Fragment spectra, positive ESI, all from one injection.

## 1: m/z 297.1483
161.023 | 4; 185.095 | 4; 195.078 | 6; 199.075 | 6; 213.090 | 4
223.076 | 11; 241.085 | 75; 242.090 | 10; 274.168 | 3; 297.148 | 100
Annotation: The ion is C19H21O3+. Retention 472 s.
Peak formulas, by exact mass: m/z 161.023 C9H5O3+ | m/z 185.095 C13H13O+ | m/z 199.075 C13H11O2+ (loss of C6H10O) | m/z 213.090 C14H13O2+ (loss of C5H8O) | m/z 223.076 C15H11O2+ (loss of C4H10O) | m/z 241.085 C15H13O3+ (loss of C4H8) | m/z 297.148 precursor
Possible structures for C19H20O3 [M+H]+ (probability): CC(C)=CCc1c2c(cc3ccc(=O)oc13)C=CC(C)(C)O2, p=34% | CC(C)=CCc1cc2cc3c(cc2oc1=O)OC(C)(C)C=C3, p=10% | not listed, p=56%

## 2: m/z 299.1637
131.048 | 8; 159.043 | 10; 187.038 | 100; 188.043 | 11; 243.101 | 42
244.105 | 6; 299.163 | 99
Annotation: The ion is C19H23O3+. Retention 434 s.
Peak formulas, by exact mass: m/z 131.048 C9H7O+ | m/z 159.043 C10H7O2+ | m/z 187.038 C11H7O3+ | m/z 243.101 C15H15O3+ (loss of C4H8) | m/z 299.163 precursor

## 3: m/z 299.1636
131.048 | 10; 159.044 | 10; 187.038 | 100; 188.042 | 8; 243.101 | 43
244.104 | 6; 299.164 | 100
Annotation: Ion C19H23O3+, likely [M+H]+ of C19H22O3; structure open. Retention 437 s.
Peak formulas, by exact mass: m/z 131.048 C9H7O+ | m/z 159.044 C10H7O2+ | m/z 187.038 C11H7O3+ | m/z 243.101 C15H15O3+ (loss of C4H8) | m/z 299.164 precursor
Possible structures for C19H22O3 [M+H]+ (probability): 7-hydroxy-6,8-bis(3-methylbut-2-enyl)chromen-2-one, CC(C)=CCc1cc2ccc(=O)oc2c(CC=C(C)C)c1O, p=15% | not listed, p=85%

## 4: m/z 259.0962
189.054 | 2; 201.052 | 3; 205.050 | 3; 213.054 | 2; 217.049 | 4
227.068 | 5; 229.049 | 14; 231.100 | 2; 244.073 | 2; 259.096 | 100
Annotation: Ion C15H15O4+, likely [M+H]+ of C15H14O4; structure open. Likely class: Coumarins and derivatives. Retention 445 s.
Peak formulas, by exact mass: m/z 189.054 C11H9O3+ (loss of C4H6O) | m/z 205.050 C11H9O4+ (loss of C4H6) | m/z 213.054 C13H9O3+ (loss of C2H6O) | m/z 217.049 C12H9O4+ (loss of C3H6) | m/z 227.068 C14H11O3+ (loss of CH4O) | m/z 229.049 C13H9O4+ (loss of C2H6) | m/z 231.100 C14H15O3+ (loss of CO) | m/z 259.096 precursor
Possible structures for C15H14O4 [M+H]+ (probability): Xanthoxyletin, COc1c2c(cc3oc(=O)ccc13)OC(C)(C)C=C2, p=24% | 5-Methoxyseselin, COc1cc2c(c3oc(=O)ccc13)C=CC(C)(C)O2, p=7% | not listed, p=69%

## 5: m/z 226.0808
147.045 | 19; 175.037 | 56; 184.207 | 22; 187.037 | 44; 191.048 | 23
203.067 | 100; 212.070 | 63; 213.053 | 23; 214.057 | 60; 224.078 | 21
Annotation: No annotation. Retention 407 s.

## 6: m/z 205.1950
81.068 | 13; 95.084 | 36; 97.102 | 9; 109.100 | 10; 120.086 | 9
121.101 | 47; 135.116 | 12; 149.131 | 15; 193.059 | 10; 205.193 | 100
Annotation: The ion is C15H25+. Retention 444 s.
Peak formulas, by exact mass: m/z 95.084 C7H11+ | m/z 97.102 C7H13+ | m/z 109.100 C8H13+ (loss of C7H12) | m/z 121.101 C9H13+ (loss of C6H12) | m/z 135.116 C10H15+ (loss of C5H10) | m/z 149.131 C11H17+ (loss of C4H8) | m/z 205.193 precursor
Possible structures (probability): Caryophyllene, C=C1CCC=C(C)CCC2C1CC2(C)C as [M+H]+, p=9% | Bisabolol, CC(C)=CCCC(C)(O)C1CC=C(C)CC1 as [M+H-H2O]+, p=6% | Cedrene, CC1=CCC23CC1C(C)(C)C2CCC3C as [M+H]+, p=4% | not listed, p=81%

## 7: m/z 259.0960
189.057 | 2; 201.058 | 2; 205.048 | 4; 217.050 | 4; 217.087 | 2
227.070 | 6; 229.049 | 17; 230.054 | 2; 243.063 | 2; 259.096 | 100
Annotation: Ion C15H15O4+, likely [M+H]+ of C15H14O4; structure open. Likely class: Coumarins and derivatives. Retention 449 s.
Peak formulas, by exact mass: m/z 205.048 C11H9O4+ (loss of C4H6) | m/z 217.050 C12H9O4+ (loss of C3H6) | m/z 217.087 C13H13O3+ (loss of C2H2O) | m/z 227.070 C14H11O3+ (loss of CH4O) | m/z 229.049 C13H9O4+ (loss of C2H6) | m/z 243.063 C14H11O4+ (loss of CH4) | m/z 259.096 precursor
Possible structures for C15H14O4 [M+H]+ (probability): Xanthoxyletin, COc1c2c(cc3oc(=O)ccc13)OC(C)(C)C=C2, p=24% | 5-Methoxyseselin, COc1cc2c(c3oc(=O)ccc13)C=CC(C)(C)O2, p=7% | not listed, p=69%

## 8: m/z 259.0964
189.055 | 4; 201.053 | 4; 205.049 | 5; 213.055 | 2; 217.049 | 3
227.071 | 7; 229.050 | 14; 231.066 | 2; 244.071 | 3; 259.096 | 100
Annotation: The ion is C15H15O4+. Likely class: Coumarins and derivatives. Retention 413 s.
Peak formulas, by exact mass: m/z 189.055 C11H9O3+ (loss of C4H6O) | m/z 201.053 C12H9O3+ (loss of C3H6O) | m/z 205.049 C11H9O4+ (loss of C4H6) | m/z 213.055 C13H9O3+ (loss of C2H6O) | m/z 217.049 C12H9O4+ (loss of C3H6) | m/z 227.071 C14H11O3+ (loss of CH4O) | m/z 229.050 C13H9O4+ (loss of C2H6) | m/z 231.066 C13H11O4+ (loss of C2H4) | m/z 259.096 precursor

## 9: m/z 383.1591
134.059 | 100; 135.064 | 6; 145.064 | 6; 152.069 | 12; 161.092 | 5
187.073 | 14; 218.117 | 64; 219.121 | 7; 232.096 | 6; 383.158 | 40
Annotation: Ion C21H23N2O5+, likely [M+H]+ of C21H22N2O5; structure open. Retention 436 s.
Peak formulas, by exact mass: m/z 134.059 C8H8NO+ | m/z 145.064 C10H9O+ | m/z 152.069 C8H10NO2+ | m/z 161.092 C6H13N2O3+ | m/z 187.073 C12H11O2+ | m/z 218.117 C13H16NO2+ | m/z 232.096 C13H14NO3+ | m/z 383.158 precursor

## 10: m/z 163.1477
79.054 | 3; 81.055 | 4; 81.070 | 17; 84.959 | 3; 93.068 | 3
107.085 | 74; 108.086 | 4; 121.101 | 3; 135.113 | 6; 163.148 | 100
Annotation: The ion is C12H19+. Retention 448 s.
Peak formulas, by exact mass: m/z 81.070 C6H9+ (loss of C6H10) | m/z 93.068 C7H9+ (loss of C5H10) | m/z 107.085 C8H11+ (loss of C4H8) | m/z 121.101 C9H13+ (loss of C3H6) | m/z 163.148 precursor

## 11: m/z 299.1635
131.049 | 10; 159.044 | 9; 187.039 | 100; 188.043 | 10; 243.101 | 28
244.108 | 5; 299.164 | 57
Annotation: The ion is C19H23O3+. Retention 434 s.
Peak formulas, by exact mass: m/z 131.049 C9H7O+ | m/z 159.044 C10H7O2+ | m/z 187.039 C11H7O3+ | m/z 243.101 C15H15O3+ (loss of C4H8) | m/z 299.164 precursor

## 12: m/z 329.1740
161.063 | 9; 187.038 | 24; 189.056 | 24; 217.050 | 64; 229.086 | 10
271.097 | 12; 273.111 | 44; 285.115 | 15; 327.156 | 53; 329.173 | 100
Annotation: Ion C20H25O4+, likely [M+H]+ of C20H24O4; structure open. Retention 456 s.
Peak formulas, by exact mass: m/z 187.038 C11H7O3+ | m/z 217.050 C12H9O4+ | m/z 229.086 C14H13O3+ | m/z 271.097 C16H15O4+ (loss of C4H10) | m/z 273.111 C16H17O4+ (loss of C4H8) | m/z 329.173 precursor

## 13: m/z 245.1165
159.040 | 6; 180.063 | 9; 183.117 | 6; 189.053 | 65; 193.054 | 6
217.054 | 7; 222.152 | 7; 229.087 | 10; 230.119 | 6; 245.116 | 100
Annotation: The ion is C15H17O3+. Likely class: Coumarins and derivatives. Retention 460 s.
Peak formulas, by exact mass: m/z 183.117 C14H15+ (loss of CH2O3) | m/z 189.053 C11H9O3+ (loss of C4H8) | m/z 229.087 C14H13O3+ (loss of CH4) | m/z 245.116 precursor
Possible structures for C15H16O3 [M+H]+ (probability): Osthole, COc1ccc2ccc(=O)oc2c1CC=C(C)C, p=24% | not listed, p=76%

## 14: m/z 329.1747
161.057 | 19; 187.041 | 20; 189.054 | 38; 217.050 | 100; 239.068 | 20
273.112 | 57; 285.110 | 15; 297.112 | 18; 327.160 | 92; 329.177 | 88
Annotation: Ion C20H25O4+, likely [M+H]+ of C20H24O4; structure open. Retention 456 s.
Peak formulas, by exact mass: m/z 189.054 C11H9O3+ | m/z 217.050 C12H9O4+ | m/z 273.112 C16H17O4+ (loss of C4H8) | m/z 285.110 C17H17O4+ (loss of C3H8) | m/z 329.177 precursor

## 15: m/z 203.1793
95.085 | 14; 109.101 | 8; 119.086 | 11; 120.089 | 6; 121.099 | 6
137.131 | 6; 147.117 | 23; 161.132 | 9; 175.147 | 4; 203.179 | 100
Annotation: The ion is C15H23+. Retention 447 s.
Peak formulas, by exact mass: m/z 95.085 C7H11+ | m/z 109.101 C8H13+ (loss of C7H10) | m/z 119.086 C9H11+ (loss of C6H12) | m/z 137.131 C10H17+ (loss of C5H6) | m/z 147.117 C11H15+ (loss of C4H8) | m/z 161.132 C12H17+ (loss of C3H6) | m/z 175.147 C13H19+ (loss of C2H4) | m/z 203.179 precursor

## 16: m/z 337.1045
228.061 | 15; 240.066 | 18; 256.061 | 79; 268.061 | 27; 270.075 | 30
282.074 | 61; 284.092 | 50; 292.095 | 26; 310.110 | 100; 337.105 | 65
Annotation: Unassigned. Retention 432 s.

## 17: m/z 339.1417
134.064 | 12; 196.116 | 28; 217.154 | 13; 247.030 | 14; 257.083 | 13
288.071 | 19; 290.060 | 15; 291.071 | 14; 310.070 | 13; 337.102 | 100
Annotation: Not annotated. Retention 459 s.

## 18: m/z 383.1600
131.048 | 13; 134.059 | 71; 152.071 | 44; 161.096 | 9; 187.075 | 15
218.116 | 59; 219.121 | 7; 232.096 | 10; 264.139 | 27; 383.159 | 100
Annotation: Ion C21H23N2O5+, likely [M+H]+ of C21H22N2O5; structure open. Retention 429 s.
Peak formulas, by exact mass: m/z 131.048 C9H7O+ | m/z 134.059 C8H8NO+ | m/z 152.071 C8H10NO2+ | m/z 161.096 C11H13O+ | m/z 187.075 C12H11O2+ | m/z 218.116 C13H16NO2+ | m/z 232.096 C13H14NO3+ | m/z 264.139 C18H18NO+ | m/z 383.159 precursor

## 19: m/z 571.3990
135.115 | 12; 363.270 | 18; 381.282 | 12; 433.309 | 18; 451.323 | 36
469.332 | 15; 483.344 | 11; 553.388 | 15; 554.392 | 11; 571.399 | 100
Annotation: The ion is C35H55O6+. Retention 437 s.
Peak formulas, by exact mass: m/z 363.270 C26H35O+ | m/z 381.282 C26H37O2+ | m/z 451.323 C30H43O3+ | m/z 469.332 C30H45O4+ | m/z 483.344 C31H47O4+ (loss of C4H8O2) | m/z 553.388 C35H53O5+ (loss of H2O) | m/z 571.399 precursor

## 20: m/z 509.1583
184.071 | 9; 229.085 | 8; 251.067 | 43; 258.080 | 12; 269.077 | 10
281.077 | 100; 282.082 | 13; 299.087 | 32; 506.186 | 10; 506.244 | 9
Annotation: No confident match or formula. Retention 420 s.

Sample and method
Species: Citrus sinensis
MS platform: maXis 4G
Preparation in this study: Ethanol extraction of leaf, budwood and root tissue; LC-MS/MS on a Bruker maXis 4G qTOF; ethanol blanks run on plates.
Run details: setting: orchard grove; extract: ethanol; disease rating: 3.5; genotype: rootstock Swingle; strain: Valencia scion; material: Roots
Title: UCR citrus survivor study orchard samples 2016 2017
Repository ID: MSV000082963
